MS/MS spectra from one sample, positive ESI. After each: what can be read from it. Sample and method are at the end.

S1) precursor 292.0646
122.9998:2 128.0611:7 129.0695:14[C10H9+] 158.9759:100[C7H5Cl2+] 159.9791:8 160.9729:62 161.9758:3 275.0377:3
-> The ion is C16H16Cl2N+. Likely class: Tetralins. Eluted at 372 s.

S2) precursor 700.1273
102.0534:28[C4H8NO2+] 104.0546:25 120.0805:62 129.1017:90 130.0655:43 132.0802:38 136.0754:100 157.0973:30[C7H13N2O2+] 159.0917:90 160.0957:36 183.1479:34[C10H19N2O+] 185.0934:27[C5H14FN2O4+] 195.0854:19[C7H15O6+] 200.1021:23 200.1368:25 211.1475:31 217.1337:24 228.1303:22[C11H16F2N3+] 230.1196:20 231.1199:20[C12H17F2O2+] 238.1172:32 242.1855:23[C12H24N3O2+] 255.1513:22 260.1023:27 293.1095:19 616.1792:21 654.1249:24[C23H26F2N3O17+ (CH2O2 lost)] 672.1371:40[C23H28F2N3O18+ (CO lost)]
-> Formula only (level 4): C24H27F2N3O19, [M+H]+. Eluted at 438 s.

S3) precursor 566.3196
104.1066:21[C5H14NO+] 104.1305:3 124.9992:7 131.0840:2 146.9802:8[C2H5NaO4P+] 166.0610:3 184.0731:100 185.0770:5 258.1102:4 507.2465:35[C25H41NaO7P+ (C3H9N lost)] 508.2504:16 509.2502:3 550.3328:5 566.3186:6[C28H50NNaO7P+ precursor]
-> The ion is C28H50NNaO7P+. Likely class: Glycerophospholipids. Eluted at 512 s.

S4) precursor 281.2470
91.0537:24[C7H7+] 95.0853:59[C7H11+] 97.0636:33[C6H9O+] 105.0696:84[C8H9+] 107.0851:65[C8H11+] 109.1003:50[C8H13+] 119.0847:80[C9H11+] 121.0998:36[C9H13+] 123.1167:25[C9H15+] 133.1008:100[C10H13+] 134.1043:21 135.1166:55[C10H15+] 137.0951:29[C9H13O+] 137.1322:19[C10H17+] 139.1102:18[C9H15O+] 147.1150:65 149.0234:74 149.1317:66[C11H17+] 150.0234:17 151.1121:36[C10H15O+] 151.1498:20 153.1285:24 161.1315:62 163.1463:35[C12H19+] 165.1276:20[C11H17O+] 175.1463:61 189.1610:32 245.2235:28
-> The ion is C18H33O2+. Eluted at 658 s.

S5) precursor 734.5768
152.0646:11 219.1707:9 238.2186:9 252.2655:10 264.2663:28[C18H34N+] 265.2521:15[C18H33O+] 272.2573:13[C16H34NO2+] 282.2757:61 283.1464:10[C22H19+] 283.2795:38 300.2862:34 301.2913:13 314.2686:11[C18H36NO3+] 318.2978:15[C18H40NO3+] 348.2460:8 351.1752:10 389.9268:8 406.3502:12[C22H48NO5+] 417.0582:10 492.1804:8 518.4808:10[C30H64NO5+] 536.4946:19 537.4985:16[C38H65O+] 554.5084:100[C34H68NO4+] 555.5135:37 556.5167:18 572.5197:39[C34H70NO5+] 573.5258:10
-> C40H80NO10+; most likely C40H79NO10 as [M+H]+. No structure assigned. Eluted at 736 s.

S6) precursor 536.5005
95.0826:6 133.0940:7 157.0088:7 181.1205:6[C11H17O2+] 184.8904:7 239.2381:7[C16H31O+] 250.2510:17[C17H32N+] 252.2686:16[C17H34N+] 262.2502:100[C18H32N+] 263.2563:31 264.2667:38[C18H34N+] 265.2653:6 280.2598:27 281.2677:7 282.2792:9[C18H36NO+] 282.9889:6 315.0081:7 339.1547:8 361.9923:9 363.1745:6 441.2351:9 497.2587:8 497.3152:6 498.2844:7 500.5054:7 502.9899:7 534.8363:7 536.4971:10[C34H66NO3+ precursor]
-> Cer 34:2;O2, C34H65NO3, [M+H]+; ceramide by its class-specific fragments. Eluted at 809 s.

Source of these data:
Species: Homo sapiens
MS platform: maXis
Study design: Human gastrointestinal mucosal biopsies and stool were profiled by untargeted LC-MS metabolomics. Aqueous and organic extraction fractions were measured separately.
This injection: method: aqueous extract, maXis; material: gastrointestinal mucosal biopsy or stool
Dataset: Human dataset
MassIVE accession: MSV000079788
